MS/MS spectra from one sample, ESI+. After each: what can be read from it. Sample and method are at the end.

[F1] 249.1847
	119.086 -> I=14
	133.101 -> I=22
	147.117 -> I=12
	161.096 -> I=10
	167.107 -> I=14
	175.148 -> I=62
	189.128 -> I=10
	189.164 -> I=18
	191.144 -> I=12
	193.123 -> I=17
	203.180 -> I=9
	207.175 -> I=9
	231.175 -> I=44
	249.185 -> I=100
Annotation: Composition C16H25O2+; not identified further. Confidence 1.00. Eluted at 17.6 min.
Annotated peaks: 249.185: C16H25O2+ precursor; 231.175: C16H23O+; 207.175: C14H23O+; 203.180: C15H23+; 193.123: C12H17O2+; 191.144: C13H19O+; 189.164: C14H21+; 189.128: C13H17O+; 175.148: C13H19+; 167.107: C10H15O2+; 161.096: C11H13O+; 147.117: C11H15+; 133.101: C10H13+; 119.086: C9H11+

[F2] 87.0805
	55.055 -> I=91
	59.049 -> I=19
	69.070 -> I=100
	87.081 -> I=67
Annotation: Likely formula C5H10O ([M+H]+, ion C5H11O+). Likely class: Organooxygen compounds. Confidence 0.98. Eluted at 17.6 min.
Chance of each structure for C5H10O [M+H]+: 0.37 Pentanal, CCCCC=O; 0.07 Isovaleraldehyde, CC(C)CC=O; 0.06 2-methylbutanal, CCC(C)C=O; 0.05 2-methyl-3-buten-2-ol, C=CC(C)(C)O; 0.45 something else
Annotated peaks: 87.081: C5H11O+ precursor; 69.070: C5H9+; 59.049: C3H7O+; 55.055: C4H7+

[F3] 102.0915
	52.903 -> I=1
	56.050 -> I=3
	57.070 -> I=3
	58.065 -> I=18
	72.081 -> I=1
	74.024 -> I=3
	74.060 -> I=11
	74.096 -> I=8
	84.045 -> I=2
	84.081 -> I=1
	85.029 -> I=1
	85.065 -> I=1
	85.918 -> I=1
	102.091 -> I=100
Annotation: Composition C5H12NO+; not identified further. Confidence 1.00. Eluted at 17.7 min.
Annotated peaks: 102.091: C5H12NO+ precursor; 85.065: C5H9O+; 84.081: C5H10N+; 74.096: C4H12N+; 74.060: C3H8NO+; 72.081: C4H10N+; 58.065: C3H8N+; 57.070: C4H9+; 56.050: C3H6N+

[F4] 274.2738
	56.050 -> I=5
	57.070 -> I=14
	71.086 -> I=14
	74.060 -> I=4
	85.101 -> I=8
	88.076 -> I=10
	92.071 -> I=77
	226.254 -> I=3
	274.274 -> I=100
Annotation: Likely formula C16H35NO2 ([M+H]+, ion C16H36NO2+). Confidence 0.76. Eluted at 17.8 min.
Annotated peaks: 274.274: C16H36NO2+ precursor; 92.071: C3H10NO2+; 88.076: C4H10NO+; 85.101: C6H13+; 74.060: C3H8NO+; 71.086: C5H11+; 57.070: C4H9+; 56.050: C3H6N+

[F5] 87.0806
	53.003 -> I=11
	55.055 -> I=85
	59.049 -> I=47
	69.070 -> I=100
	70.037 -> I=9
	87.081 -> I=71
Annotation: Likely formula C5H10O ([M+H]+, ion C5H11O+). Likely class: Organooxygen compounds. Confidence 1.00. Eluted at 17.9 min.
Chance of each structure for C5H10O [M+H]+: 0.37 Pentanal, CCCCC=O; 0.07 Isovaleraldehyde, CC(C)CC=O; 0.06 2-methylbutanal, CCC(C)C=O; 0.05 2-methyl-3-buten-2-ol, C=CC(C)(C)O; 0.45 something else
Annotated peaks: 87.081: C5H11O+ precursor; 69.070: C5H9+; 59.049: C3H7O+; 55.055: C4H7+

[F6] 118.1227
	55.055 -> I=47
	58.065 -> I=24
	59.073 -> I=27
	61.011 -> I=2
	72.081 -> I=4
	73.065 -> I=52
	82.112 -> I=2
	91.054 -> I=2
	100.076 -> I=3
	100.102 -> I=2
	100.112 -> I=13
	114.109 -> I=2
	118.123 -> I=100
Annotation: Likely formula C6H15NO ([M+H]+, ion C6H16NO+). Confidence 0.89. Eluted at 17.9 min.
Chance of each structure for C6H15NO [M+H]+: 0.10 2-(Dimethylamino)-2-methylpropan-1-ol, CN(C)C(C)(C)CO; 0.08 4-(dimethylamino)butan-1-ol, CN(C)CCCCO; 0.82 something else
Annotated peaks: 118.123: C6H16NO+ precursor; 100.112: C6H14N+; 73.065: C4H9O+; 72.081: C4H10N+; 58.065: C3H8N+; 55.055: C4H7+

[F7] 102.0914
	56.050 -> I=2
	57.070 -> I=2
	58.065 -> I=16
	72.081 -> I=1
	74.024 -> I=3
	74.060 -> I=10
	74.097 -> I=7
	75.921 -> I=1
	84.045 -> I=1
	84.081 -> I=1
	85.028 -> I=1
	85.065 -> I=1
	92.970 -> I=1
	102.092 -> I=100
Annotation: Composition C5H12NO+; not identified further. Confidence 1.00. Eluted at 17.9 min.
Annotated peaks: 102.092: C5H12NO+ precursor; 85.065: C5H9O+; 84.081: C5H10N+; 74.097: C4H12N+; 74.060: C3H8NO+; 72.081: C4H10N+; 58.065: C3H8N+; 57.070: C4H9+; 56.050: C3H6N+

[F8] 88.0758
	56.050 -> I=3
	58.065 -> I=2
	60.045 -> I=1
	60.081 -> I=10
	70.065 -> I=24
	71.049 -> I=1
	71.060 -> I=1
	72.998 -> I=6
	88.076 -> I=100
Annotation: Composition C4H10NO+; not identified further. Confidence 1.00. Eluted at 18.0 min.
Annotated peaks: 88.076: C4H10NO+ precursor; 71.049: C4H7O+; 70.065: C4H8N+; 60.081: C3H10N+; 58.065: C3H8N+; 56.050: C3H6N+

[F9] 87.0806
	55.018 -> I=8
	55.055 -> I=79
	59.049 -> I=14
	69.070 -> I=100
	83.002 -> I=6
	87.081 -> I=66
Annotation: Likely formula C5H10O ([M+H]+, ion C5H11O+). Likely class: Organooxygen compounds. Confidence 0.96. Eluted at 18.0 min.
Chance of each structure for C5H10O [M+H]+: 0.06 Pentanal, CCCCC=O; 0.05 2-Pentanone, CCCC(C)=O; 0.05 Isovaleraldehyde, CC(C)CC=O; 0.84 something else
Annotated peaks: 87.081: C5H11O+ precursor; 69.070: C5H9+; 59.049: C3H7O+; 55.055: C4H7+

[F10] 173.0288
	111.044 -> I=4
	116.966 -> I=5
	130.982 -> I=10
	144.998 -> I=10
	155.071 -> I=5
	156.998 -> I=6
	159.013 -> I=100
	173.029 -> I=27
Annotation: Unassigned. Eluted at 18.2 min.

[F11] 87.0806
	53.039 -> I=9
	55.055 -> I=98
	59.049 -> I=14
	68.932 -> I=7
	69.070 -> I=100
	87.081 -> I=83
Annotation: Likely formula C5H10O ([M+H]+, ion C5H11O+). Likely class: Organooxygen compounds. Confidence 0.97. Eluted at 18.2 min.
Chance of each structure for C5H10O [M+H]+: 0.06 Pentanal, CCCCC=O; 0.05 2-Pentanone, CCCC(C)=O; 0.05 Isovaleraldehyde, CC(C)CC=O; 0.84 something else
Annotated peaks: 87.081: C5H11O+ precursor; 69.070: C5H9+; 59.049: C3H7O+; 55.055: C4H7+; 53.039: C4H5+

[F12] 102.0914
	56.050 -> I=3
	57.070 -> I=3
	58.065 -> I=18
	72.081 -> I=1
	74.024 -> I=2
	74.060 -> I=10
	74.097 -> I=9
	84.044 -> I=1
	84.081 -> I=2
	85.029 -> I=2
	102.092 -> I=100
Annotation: Composition C5H12NO+; not identified further. Confidence 1.00. Eluted at 18.4 min.
Annotated peaks: 102.092: C5H12NO+ precursor; 84.081: C5H10N+; 74.097: C4H12N+; 74.060: C3H8NO+; 72.081: C4H10N+; 58.065: C3H8N+; 57.070: C4H9+; 56.050: C3H6N+

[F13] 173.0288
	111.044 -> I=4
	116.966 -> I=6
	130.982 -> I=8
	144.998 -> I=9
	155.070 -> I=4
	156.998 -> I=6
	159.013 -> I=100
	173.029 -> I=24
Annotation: Unknown. Eluted at 18.4 min.

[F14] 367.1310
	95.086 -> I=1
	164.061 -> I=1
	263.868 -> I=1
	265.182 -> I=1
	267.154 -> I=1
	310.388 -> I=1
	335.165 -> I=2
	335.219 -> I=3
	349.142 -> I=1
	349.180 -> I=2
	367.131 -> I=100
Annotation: Not annotated. Eluted at 18.6 min.

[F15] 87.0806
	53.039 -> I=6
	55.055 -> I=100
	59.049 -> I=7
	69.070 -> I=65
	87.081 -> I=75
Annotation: Likely formula C5H10O ([M+H]+, ion C5H11O+). Likely class: Organooxygen compounds. Confidence 0.99. Eluted at 18.6 min.
Chance of each structure for C5H10O [M+H]+: 0.06 Pentanal, CCCCC=O; 0.05 2-Pentanone, CCCC(C)=O; 0.05 Isovaleraldehyde, CC(C)CC=O; 0.84 something else
Annotated peaks: 87.081: C5H11O+ precursor; 69.070: C5H9+; 59.049: C3H7O+; 55.055: C4H7+; 53.039: C4H5+

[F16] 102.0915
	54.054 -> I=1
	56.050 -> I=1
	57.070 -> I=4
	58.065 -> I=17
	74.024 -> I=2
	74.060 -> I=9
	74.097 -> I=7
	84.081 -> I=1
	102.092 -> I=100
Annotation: Composition C5H12NO+; not identified further. Confidence 1.00. Eluted at 18.7 min.
Annotated peaks: 102.092: C5H12NO+ precursor; 84.081: C5H10N+; 74.097: C4H12N+; 74.060: C3H8NO+; 58.065: C3H8N+; 57.070: C4H9+; 56.050: C3H6N+

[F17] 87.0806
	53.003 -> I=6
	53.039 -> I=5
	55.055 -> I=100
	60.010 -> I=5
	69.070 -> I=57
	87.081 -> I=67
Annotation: Likely formula C5H10O ([M+H]+, ion C5H11O+). Likely class: Organooxygen compounds. Confidence 0.98. Eluted at 18.7 min.
Chance of each structure for C5H10O [M+H]+: 0.06 Pentanal, CCCCC=O; 0.05 2-Pentanone, CCCC(C)=O; 0.05 Isovaleraldehyde, CC(C)CC=O; 0.84 something else
Annotated peaks: 87.081: C5H11O+ precursor; 69.070: C5H9+; 55.055: C4H7+; 53.039: C4H5+

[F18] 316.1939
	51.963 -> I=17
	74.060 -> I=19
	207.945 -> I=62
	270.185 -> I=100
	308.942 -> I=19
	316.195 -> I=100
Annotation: Not annotated. Eluted at 18.8 min.

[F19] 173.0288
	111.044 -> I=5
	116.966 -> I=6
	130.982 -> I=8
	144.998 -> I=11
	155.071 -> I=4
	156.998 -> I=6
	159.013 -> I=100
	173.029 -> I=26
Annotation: Unknown. Eluted at 18.9 min.

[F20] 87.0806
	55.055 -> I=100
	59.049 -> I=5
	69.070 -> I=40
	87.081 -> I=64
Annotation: Likely formula C5H10O ([M+H]+, ion C5H11O+). Likely class: Organooxygen compounds. Confidence 1.00. Eluted at 18.9 min.
Chance of each structure for C5H10O [M+H]+: 0.06 Pentanal, CCCCC=O; 0.05 2-Pentanone, CCCC(C)=O; 0.05 Isovaleraldehyde, CC(C)CC=O; 0.84 something else
Annotated peaks: 87.081: C5H11O+ precursor; 69.070: C5H9+; 59.049: C3H7O+; 55.055: C4H7+

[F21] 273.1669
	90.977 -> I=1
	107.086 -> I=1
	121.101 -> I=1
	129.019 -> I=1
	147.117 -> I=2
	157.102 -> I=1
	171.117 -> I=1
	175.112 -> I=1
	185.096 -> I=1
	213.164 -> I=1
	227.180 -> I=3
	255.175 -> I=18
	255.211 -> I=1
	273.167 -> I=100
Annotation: No confident match or formula. Eluted at 19.0 min.

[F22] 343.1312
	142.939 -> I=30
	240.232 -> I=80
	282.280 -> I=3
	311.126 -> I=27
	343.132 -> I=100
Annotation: Not annotated. Eluted at 19.0 min.

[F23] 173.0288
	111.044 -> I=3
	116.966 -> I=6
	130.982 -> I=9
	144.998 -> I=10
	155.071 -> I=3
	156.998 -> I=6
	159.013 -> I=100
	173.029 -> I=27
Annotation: Unassigned. Eluted at 19.1 min.

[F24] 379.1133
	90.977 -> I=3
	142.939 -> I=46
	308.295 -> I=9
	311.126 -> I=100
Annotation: Unassigned. Eluted at 19.1 min.

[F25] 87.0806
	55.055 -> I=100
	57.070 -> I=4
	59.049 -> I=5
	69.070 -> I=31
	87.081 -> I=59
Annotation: Likely formula C5H10O ([M+H]+, ion C5H11O+). Likely class: Organooxygen compounds. Confidence 1.00. Eluted at 19.1 min.
Chance of each structure for C5H10O [M+H]+: 0.06 Pentanal, CCCCC=O; 0.05 2-Pentanone, CCCC(C)=O; 0.05 Isovaleraldehyde, CC(C)CC=O; 0.84 something else
Annotated peaks: 87.081: C5H11O+ precursor; 69.070: C5H9+; 59.049: C3H7O+; 55.055: C4H7+

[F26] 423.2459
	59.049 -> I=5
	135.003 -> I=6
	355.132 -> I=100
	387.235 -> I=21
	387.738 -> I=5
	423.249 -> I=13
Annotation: Unknown. Eluted at 19.1 min.

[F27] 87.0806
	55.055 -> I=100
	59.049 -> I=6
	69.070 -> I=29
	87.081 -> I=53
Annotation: Likely formula C5H10O ([M+H]+, ion C5H11O+). Likely class: Organooxygen compounds. Confidence 1.00. Eluted at 19.3 min.
Chance of each structure for C5H10O [M+H]+: 0.06 Pentanal, CCCCC=O; 0.05 2-Pentanone, CCCC(C)=O; 0.05 Isovaleraldehyde, CC(C)CC=O; 0.84 something else
Annotated peaks: 87.081: C5H11O+ precursor; 69.070: C5H9+; 59.049: C3H7O+; 55.055: C4H7+

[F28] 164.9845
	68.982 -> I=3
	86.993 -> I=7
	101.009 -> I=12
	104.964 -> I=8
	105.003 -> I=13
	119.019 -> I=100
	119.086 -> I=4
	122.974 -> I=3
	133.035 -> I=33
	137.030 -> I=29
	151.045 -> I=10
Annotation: Unknown. Eluted at 19.3 min.

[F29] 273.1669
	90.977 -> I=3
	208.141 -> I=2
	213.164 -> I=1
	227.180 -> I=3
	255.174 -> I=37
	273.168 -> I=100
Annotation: No annotation. Eluted at 19.4 min.

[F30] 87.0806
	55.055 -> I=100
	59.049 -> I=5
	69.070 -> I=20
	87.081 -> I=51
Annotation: Likely formula C5H10O ([M+H]+, ion C5H11O+). Likely class: Organooxygen compounds. Confidence 1.00. Eluted at 19.5 min.
Chance of each structure for C5H10O [M+H]+: 0.06 Pentanal, CCCCC=O; 0.05 2-Pentanone, CCCC(C)=O; 0.05 Isovaleraldehyde, CC(C)CC=O; 0.84 something else
Annotated peaks: 87.081: C5H11O+ precursor; 69.070: C5H9+; 59.049: C3H7O+; 55.055: C4H7+

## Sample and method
Instrument: Q Exactive HF
Material: river surface water
Extract: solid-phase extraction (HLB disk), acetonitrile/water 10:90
Setting: river, Luxembourg monitoring
Method: LC-HRMS Q Exactive HF, positive mode
Data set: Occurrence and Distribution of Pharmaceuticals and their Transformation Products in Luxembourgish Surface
